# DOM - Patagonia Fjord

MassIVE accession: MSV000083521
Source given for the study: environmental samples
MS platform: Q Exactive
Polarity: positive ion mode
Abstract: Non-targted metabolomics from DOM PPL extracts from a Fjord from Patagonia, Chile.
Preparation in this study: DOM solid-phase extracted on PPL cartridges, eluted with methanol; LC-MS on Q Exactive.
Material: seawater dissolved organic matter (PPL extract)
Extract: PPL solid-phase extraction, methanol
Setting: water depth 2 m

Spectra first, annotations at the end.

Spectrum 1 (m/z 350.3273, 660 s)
* [151.097, 100] = C6H15O4+
* [89.060, 73]
* [85.101, 20] = C6H13+
* [133.086, 14]
* [107.070, 5] = C4H11O3+
* [333.301, 4]
Spectrum 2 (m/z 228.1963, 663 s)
* [95.086, 100] = C7H11+
* [175.148, 68] = C13H19+ (2 H2O + NH3 lost)
* [109.101, 61] = C8H13+
* [83.086, 41] = C6H11+
* [81.070, 40] = C6H9+
* [97.101, 27] = C7H13+
* [193.159, 27] = C13H21O+ (H2O + NH3 lost)
* [133.101, 22] = C10H13+ (C3H13NO2 lost)
* [93.070, 14] = C7H9+
* [228.196, 13] = C13H26NO2+ precursor
* [119.086, 13] = C9H11+
* [151.148, 12] = C11H19+ (C2H7NO2 lost)
* [147.117, 11] = C11H15+ (C2H11NO2 lost)
* [111.081, 10] = C7H11O+
* [123.117, 9] = C9H15+
* [97.065, 8] = C6H9O+
* [211.169, 7] = C13H23O2+ (NH3 lost)
* [149.132, 6] = C11H17+ (C2H9NO2 lost)
* [85.065, 6] = C5H9O+
* [107.086, 6] = C8H11+
* [105.070, 6] = C8H9+
* [137.096, 6]
* [79.055, 5] = C6H7+
* [121.101, 5]
* [99.081, 5] = C6H11O+
* [151.112, 4] = C10H15O+ (C3H11NO lost)
* [123.080, 4]
* [91.054, 4] = C7H7+
Spectrum 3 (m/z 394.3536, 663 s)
* [89.060, 100]
* [195.123, 100] = C8H19O5+
* [133.086, 47]
* [377.327, 15] = C21H45O5+ (NH3 lost)
* [85.101, 15] = C6H13+
* [177.112, 12]
* [215.164, 10] = C12H23O3+
* [151.097, 9] = C6H15O4+
* [107.070, 8] = C4H11O3+
* [376.321, 6]
* [141.128, 4] = C9H17O+
* [219.176, 4]
* [175.148, 3]
Spectrum 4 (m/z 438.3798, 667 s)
* [89.060, 100]
* [133.086, 53]
* [239.149, 31] = C10H23O6+
* [421.353, 16] = C23H49O6+ (NH3 lost)
* [85.101, 15] = C6H13+
* [177.112, 11]
* [151.097, 4] = C6H15O4+
* [195.123, 4]
Spectrum 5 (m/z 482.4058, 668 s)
* [89.060, 100]
* [133.086, 54]
* [465.379, 19] = C25H53O7+ (NH3 lost)
* [85.101, 17] = C6H13+
* [177.112, 17]
* [283.175, 14] = C12H27O7+
* [271.263, 7]
* [97.101, 4]
* [117.091, 3]
* [111.117, 3]
Spectrum 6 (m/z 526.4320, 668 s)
* [89.060, 100]
* [133.086, 64]
* [177.112, 21]
* [85.101, 17] = C6H13+
* [509.405, 17] = C27H57O8+ (NH3 lost)
* [327.202, 12] = C14H31O8+
* [271.263, 8] = C17H35O2+
* [315.290, 5]
* [117.091, 5] = C6H13O2+
* [97.101, 4] = C7H13+
* [87.044, 4] = C4H7O2+
* [221.138, 4]
* [111.117, 4]
* [283.175, 3]
Spectrum 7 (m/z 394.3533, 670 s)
* [89.060, 100]
* [133.086, 43]
* [195.123, 39] = C8H19O5+
* [377.327, 38] = C21H45O5+ (NH3 lost)
* [85.101, 16] = C6H13+
* [177.112, 10]
* [151.097, 7] = C6H15O4+
* [107.070, 6] = C4H11O3+
* [271.263, 3]
Spectrum 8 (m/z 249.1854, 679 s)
* [249.185, 100] = C16H25O2+ precursor
* [203.180, 34] = C15H23+ (CH2O2 lost)
* [133.101, 28] = C10H13+
* [193.122, 24] = C12H17O2+ (C4H8 lost)
* [189.164, 22] = C14H21+ (C2H4O2 lost)
* [109.101, 21] = C8H13+
* [113.060, 19] = C6H9O2+
* [147.117, 17] = C11H15+
* [231.175, 15] = C16H23O+ (H2O lost)
* [107.086, 12] = C8H11+
* [119.086, 10] = C9H11+
* [95.085, 9] = C7H11+
* [121.101, 9]
* [135.117, 8] = C10H15+
* [175.112, 6] = C12H15O+ (C4H10O lost)
* [161.132, 6] = C12H17+ (C4H8O2 lost)
* [137.096, 5] = C9H13O+
* [189.127, 4] = C13H17O+ (C3H8O lost)
* [85.065, 3] = C5H9O+
* [213.164, 3] = C16H21+ (2 H2O lost)
* [105.070, 3] = C8H9+
* [123.117, 3] = C9H15+
* [179.107, 3] = C11H15O2+ (C5H10 lost)
* [123.080, 3]
* [149.133, 2] = C11H17+
* [93.070, 2] = C7H9+
* [151.075, 2] = C9H11O2+ (C7H14 lost)
* [141.091, 2] = C8H13O2+
Spectrum 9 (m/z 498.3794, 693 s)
* [311.258, 100] = C19H35O3+
* [353.269, 54] = C21H37O4+
* [95.086, 12] = C7H11+
* [81.070, 11] = C6H9+
* [83.086, 9] = C6H11+
* [121.101, 8]
* [135.117, 8] = C10H15+
* [97.101, 7] = C7H13+
* [237.221, 6] = C16H29O+
* [285.243, 6] = C17H33O3+
* [109.101, 6] = C8H13+
* [123.117, 5] = C9H15+
* [93.070, 4] = C7H9+
* [107.086, 4] = C8H11+
* [111.117, 4]
* [149.133, 3]
* [137.133, 3]
Spectrum 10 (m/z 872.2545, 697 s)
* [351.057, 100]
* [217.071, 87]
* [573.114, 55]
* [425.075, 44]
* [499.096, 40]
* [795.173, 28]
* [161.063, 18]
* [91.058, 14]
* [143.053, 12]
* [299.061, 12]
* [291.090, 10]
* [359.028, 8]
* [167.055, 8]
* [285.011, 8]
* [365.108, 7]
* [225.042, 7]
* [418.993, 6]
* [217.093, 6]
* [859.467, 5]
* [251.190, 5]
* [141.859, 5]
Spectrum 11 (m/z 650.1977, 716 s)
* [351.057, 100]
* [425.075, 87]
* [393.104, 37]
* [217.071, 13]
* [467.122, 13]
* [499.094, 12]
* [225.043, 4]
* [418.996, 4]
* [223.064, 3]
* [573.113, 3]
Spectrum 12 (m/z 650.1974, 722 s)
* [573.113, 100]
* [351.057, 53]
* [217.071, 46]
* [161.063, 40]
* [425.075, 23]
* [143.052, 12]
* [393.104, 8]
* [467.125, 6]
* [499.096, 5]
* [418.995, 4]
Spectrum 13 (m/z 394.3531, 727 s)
* [89.060, 100]
* [133.086, 43]
* [377.327, 39] = C21H45O5+ (NH3 lost)
* [195.123, 35] = C8H19O5+
* [85.101, 16] = C6H13+
* [394.347, 12]
* [97.065, 8] = C6H9O+
* [107.070, 7] = C4H11O3+
* [177.112, 7]
* [151.097, 6] = C6H15O4+
* [233.070, 4]
* [360.425, 4]
* [97.101, 4] = C7H13+
* [83.086, 4]
* [111.117, 4]
Spectrum 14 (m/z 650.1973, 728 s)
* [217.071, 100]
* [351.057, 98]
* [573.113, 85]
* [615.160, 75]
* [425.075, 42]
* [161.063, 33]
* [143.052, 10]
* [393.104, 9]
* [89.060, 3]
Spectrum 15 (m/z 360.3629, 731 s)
* [360.363, 100] = C25H46N+ precursor
* [91.054, 36] = C7H7+
* [268.300, 23] = C18H38N+ (C7H8 lost)
* [119.086, 4] = C9H11+
Spectrum 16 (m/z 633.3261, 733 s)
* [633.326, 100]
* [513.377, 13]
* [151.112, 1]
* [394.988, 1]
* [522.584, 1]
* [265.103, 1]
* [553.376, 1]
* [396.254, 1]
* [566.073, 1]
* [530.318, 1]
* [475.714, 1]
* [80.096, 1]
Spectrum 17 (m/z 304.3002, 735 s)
* [304.300, 100] = C21H38N+ precursor
* [91.054, 39] = C7H7+
* [212.237, 21] = C14H30N+ (C7H8 lost)
* [113.060, 2]
* [127.076, 1]
Spectrum 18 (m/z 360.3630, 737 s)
* [360.363, 100] = C25H46N+ precursor
* [91.054, 39] = C7H7+
* [268.300, 26] = C18H38N+ (C7H8 lost)
* [119.086, 4] = C9H11+
Spectrum 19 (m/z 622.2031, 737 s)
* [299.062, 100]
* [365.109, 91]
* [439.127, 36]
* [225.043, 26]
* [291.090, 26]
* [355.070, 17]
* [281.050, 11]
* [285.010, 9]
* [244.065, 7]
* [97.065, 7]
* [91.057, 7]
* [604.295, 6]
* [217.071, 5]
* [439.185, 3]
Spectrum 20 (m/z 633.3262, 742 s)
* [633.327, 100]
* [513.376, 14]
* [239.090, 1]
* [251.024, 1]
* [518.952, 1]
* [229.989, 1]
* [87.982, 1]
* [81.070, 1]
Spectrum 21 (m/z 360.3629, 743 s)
* [360.363, 100] = C25H46N+ precursor
* [91.054, 35] = C7H7+
* [268.300, 23] = C18H38N+ (C7H8 lost)
* [119.086, 3] = C9H11+
* [95.085, 1]
Spectrum 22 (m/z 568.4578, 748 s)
* [267.196, 100] = C16H27O3+
* [249.185, 67] = C16H25O2+
* [165.127, 62] = C11H17O+
* [488.364, 42]
* [193.122, 36] = C12H17O2+
* [277.180, 30] = C17H25O3+
* [147.117, 23] = C11H15+
* [221.118, 23] = C13H17O3+
* [313.274, 21] = C19H37O3+
* [211.133, 19] = C12H19O3+
* [149.097, 16] = C10H13O+
* [121.101, 14]
* [123.080, 13]
* [137.060, 13] = C8H9O2+
* [133.101, 12] = C10H13+
* [95.086, 12] = C7H11+
* [231.175, 12] = C16H23O+
* [151.148, 11] = C11H19+
* [107.086, 11] = C8H11+
* [109.065, 11] = C7H9O+
* [175.112, 10] = C12H15O+
* [109.101, 10] = C8H13+
* [83.086, 10] = C6H11+
* [295.190, 10] = C17H27O4+
* [179.107, 9] = C11H15O2+
* [119.085, 9] = C9H11+
* [97.101, 9] = C7H13+
* [311.258, 9] = C19H35O3+

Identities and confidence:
1 (350.3273): C19H44NO4+; most likely C19H40O4 as [M+NH4]+. No structure assigned. Likely class: Organooxygen compounds.
Structure candidates for C19H40O4 [M+NH4]+, most likely first: 50% 2-[2-(2-tridecoxyethoxy)ethoxy]ethanol, CCCCCCCCCCCCCOCCOCCOCCO; 9% 2-[2-(2-tridecan-2-yloxyethoxy)ethoxy]ethanol, CCCCCCCCCCCC(C)OCCOCCOCCO; 41% none of these
2 (228.1963): Ion formula C13H26NO2+; adduct and structure open. Likely class: Fatty Acyls.
3 (394.3536): C21H48NO5+; most likely C21H44O5 as [M+NH4]+. No structure assigned. Likely class: Organooxygen compounds. Estimated probability 0.95.
Structure candidates for C21H44O5 [M+NH4]+, most likely first: 13% 2-[2-[2-(2-tridecoxyethoxy)ethoxy]ethoxy]ethanol, CCCCCCCCCCCCCOCCOCCOCCOCCO; 6% 2-[2-[2-(2-tridecan-7-yloxyethoxy)ethoxy]ethoxy]ethanol, CCCCCCC(CCCCCC)OCCOCCOCCOCCO; 4% CCCCCCCCCCCC(C)OCCOCCOCCOCCO (in silico); 77% none of these
4 (438.3798): C23H52NO6+; most likely C23H48O6 as [M+NH4]+. No structure assigned. Likely class: Organooxygen compounds.
Structure candidates for C23H48O6 [M+NH4]+, most likely first: 30% 2-[2-[2-[2-(2-tridecoxyethoxy)ethoxy]ethoxy]ethoxy]ethanol, CCCCCCCCCCCCCOCCOCCOCCOCCOCCO; 70% none of these
5 (482.4058): C25H56NO7+; most likely C25H52O7 as [M+NH4]+. No structure assigned. Likely class: Organooxygen compounds.
Structure candidates for C25H52O7 [M+NH4]+, most likely first: 30% CCCCCCCCCCCCCOCCOCCOCCOCCOCCOCCO; 9% CC(C)CCCCCCCCCCOCCOCCOCCOCCOCCOCCO; 61% none of these
6 (526.4320): C27H60NO8+; most likely C27H56O8 as [M+NH4]+. No structure assigned. Likely class: Organooxygen compounds. Estimated probability 0.96.
Structure candidates for C27H56O8 [M+NH4]+, most likely first: 19% CCCCCCCCCCCCCOCCOCCOCCOCCOCCOCCOCCO; 10% CCCCCCCCCCCC(C)OCCOCCOCCOCCOCCOCCOCCO (in silico); 71% none of these
7 (394.3533): C21H48NO5+; most likely C21H44O5 as [M+NH4]+. No structure assigned. Likely class: Organooxygen compounds. Estimated probability 0.94.
Structure candidates for C21H44O5 [M+NH4]+, most likely first: 13% 2-[2-[2-(2-tridecoxyethoxy)ethoxy]ethoxy]ethanol, CCCCCCCCCCCCCOCCOCCOCCOCCO; 6% 2-[2-[2-(2-tridecan-7-yloxyethoxy)ethoxy]ethoxy]ethanol, CCCCCCC(CCCCCC)OCCOCCOCCOCCO; 4% CCCCCCCCCCCC(C)OCCOCCOCCOCCO (in silico); 77% none of these
8 (249.1854): Ion formula C16H25O2+; adduct and structure open. Estimated probability 1.00.
9 (498.3794): Tentative composition C28H52NO6+.
10 (872.2545): No annotation.
11 (650.1977): Unknown.
12 (650.1974): No annotation.
13 (394.3531): C21H48NO5+; most likely C21H44O5 as [M+NH4]+. No structure assigned. Likely class: Organooxygen compounds. Estimated probability 0.98.
Structure candidates for C21H44O5 [M+NH4]+, most likely first: 39% 2-[2-[2-(2-tridecoxyethoxy)ethoxy]ethoxy]ethanol, CCCCCCCCCCCCCOCCOCCOCCOCCO; 11% 2-[2-[2-[2-(11-methyldodecoxy)ethoxy]ethoxy]ethoxy]ethanol, CC(C)CCCCCCCCCCOCCOCCOCCOCCO; 3% CCCCCCCCCC(C)CCOCCOCCOCCOCCO (in silico); 47% none of these
14 (650.1973): Not annotated.
15 (360.3629): [M]+ of C25H46N: Cetalkonium, CCCCCCCCCCCCCCCC[N+](C)(C)Cc1ccccc1, or an isomer much like it. Likely class: Benzene and substituted derivatives. Estimated probability 0.97.
Structure candidates for C25H46N [M]+, most likely first: 97% Cetalkonium, CCCCCCCCCCCCCCCC[N+](C)(C)Cc1ccccc1; 3% none of these
16 (633.3261): Not annotated.
17 (304.3002): [M]+ of C21H38N: Benzododecinium, CCCCCCCCCCCC[N+](C)(C)Cc1ccccc1, or an isomer much like it. Likely class: Benzene and substituted derivatives.
Structure candidates for C21H38N [M]+, most likely first: 97% Benzododecinium, CCCCCCCCCCCC[N+](C)(C)Cc1ccccc1; 3% none of these
18 (360.3630): [M]+ of C25H46N: Cetalkonium, CCCCCCCCCCCCCCCC[N+](C)(C)Cc1ccccc1, or an isomer much like it. Likely class: Benzene and substituted derivatives. Estimated probability 0.97.
Structure candidates for C25H46N [M]+, most likely first: 97% Cetalkonium, CCCCCCCCCCCCCCCC[N+](C)(C)Cc1ccccc1; 3% none of these
19 (622.2031): No confident match or formula.
20 (633.3262): Not annotated.
21 (360.3629): [M]+ of C25H46N: Cetalkonium, CCCCCCCCCCCCCCCC[N+](C)(C)Cc1ccccc1, or an isomer much like it. Likely class: Benzene and substituted derivatives.
Structure candidates for C25H46N [M]+, most likely first: 97% Cetalkonium, CCCCCCCCCCCCCCCC[N+](C)(C)Cc1ccccc1; 3% none of these
22 (568.4578): C33H62NO6+; most likely C33H58O6 as [M+NH4]+. No structure assigned.
